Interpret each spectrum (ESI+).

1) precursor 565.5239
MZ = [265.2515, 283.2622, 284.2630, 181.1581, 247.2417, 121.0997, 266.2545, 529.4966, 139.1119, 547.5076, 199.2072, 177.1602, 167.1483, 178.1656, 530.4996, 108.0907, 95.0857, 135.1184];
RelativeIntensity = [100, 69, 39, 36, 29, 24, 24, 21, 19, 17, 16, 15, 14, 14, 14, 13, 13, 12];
ann = ["C18H33O+", "C18H35O2+", "", "C12H21O+", "C18H31+", "C9H13+", "", "C36H65O2+", "C9H15O+", "C36H67O3+", "C13H27O+", "", "", "", "", "", "C7H11+", "C10H15+"]
What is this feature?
Ion formula C36H69O4+; adduct and structure open. RT = 12.5 min

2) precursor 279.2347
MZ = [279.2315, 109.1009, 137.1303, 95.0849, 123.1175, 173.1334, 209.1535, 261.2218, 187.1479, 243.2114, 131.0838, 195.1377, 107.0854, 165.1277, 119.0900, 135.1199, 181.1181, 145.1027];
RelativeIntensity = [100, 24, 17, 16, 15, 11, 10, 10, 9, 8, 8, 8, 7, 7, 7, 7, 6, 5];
ann = ["precursor", "C8H13+", "C10H17+", "C7H11+", "C9H15+", "", "C13H21O2+", "C18H29O+", "", "C18H27+", "C10H11+", "C12H19O2+", "C8H11+", "C11H17O+", "", "", "", "C11H13+"]
Which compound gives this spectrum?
Ion formula C18H31O2+; adduct and structure open. RT = 11.2 min

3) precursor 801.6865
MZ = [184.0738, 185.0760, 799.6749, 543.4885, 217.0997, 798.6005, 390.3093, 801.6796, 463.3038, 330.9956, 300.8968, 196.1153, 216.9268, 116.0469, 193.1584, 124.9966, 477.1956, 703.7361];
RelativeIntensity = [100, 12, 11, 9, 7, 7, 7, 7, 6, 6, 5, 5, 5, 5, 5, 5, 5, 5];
ann = ["", "", "", "C33H68O3P+", "", "", "C21H45NO3P+", "precursor", "", "", "", "", "", "", "C13H21O+", "C4HN2O3+", "", ""]
Best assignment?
sphingomyelin; SM 41:1;O2; C46H93N2O6P; [M+H]+. Only the total of carbons and double bonds is known. RT = 12.8 min

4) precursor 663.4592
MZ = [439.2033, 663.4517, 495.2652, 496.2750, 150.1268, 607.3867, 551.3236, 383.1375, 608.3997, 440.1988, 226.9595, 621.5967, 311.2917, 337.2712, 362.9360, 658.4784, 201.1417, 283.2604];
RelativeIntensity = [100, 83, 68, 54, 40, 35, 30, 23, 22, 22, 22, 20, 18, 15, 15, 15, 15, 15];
ann = ["C26H32O4P+", "precursor", "C30H40O4P+", "", "", "C38H56O4P+", "C34H48O4P+", "C22H24O4P+", "", "", "", "", "", "", "", "", "", ""]
Best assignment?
Ion formula C42H64O4P+; adduct and structure open. RT = 13.4 min.
Candidates for C42H63O4P [M+H]+, with the chance of each: 0.20 Tris(2,4-di-tert-butylphenyl)phosphate, CC(C)(C)c1ccc(OP(=O)(Oc2ccc(C(C)(C)C)cc2C(C)(C)C)Oc2ccc(C(C)(C)C)cc2C(C)(C)C)c(C(C)(C)C)c1 | 0.04 tris(2,6-ditert-butylphenyl) phosphate, CC(C)(C)c1cccc(C(C)(C)C)c1OP(=O)(Oc1c(C(C)(C)C)cccc1C(C)(C)C)Oc1c(C(C)(C)C)cccc1C(C)(C)C | 0.76 other

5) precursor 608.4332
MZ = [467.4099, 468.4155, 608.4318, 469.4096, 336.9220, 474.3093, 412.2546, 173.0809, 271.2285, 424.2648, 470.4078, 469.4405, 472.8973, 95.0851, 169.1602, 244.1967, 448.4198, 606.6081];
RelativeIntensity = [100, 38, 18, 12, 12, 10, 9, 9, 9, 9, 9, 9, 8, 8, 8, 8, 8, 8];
ann = ["C29H55O4+", "", "precursor", "", "", "", "", "C8H13O4+", "", "", "", "", "", "C7H11+", "C11H21O+", "", "", ""]
Best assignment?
PE 26:0, C31H62NO8P, [M+H]+; phosphatidylethanolamine by its class-specific fragments. RT = 12.9 min

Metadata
Sample origin: Veillonella sp. 6127
Acquired on: maXis
Material: biofilm extract
Dataset: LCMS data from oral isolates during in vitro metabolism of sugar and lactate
Tags: oral bacteria
MassIVE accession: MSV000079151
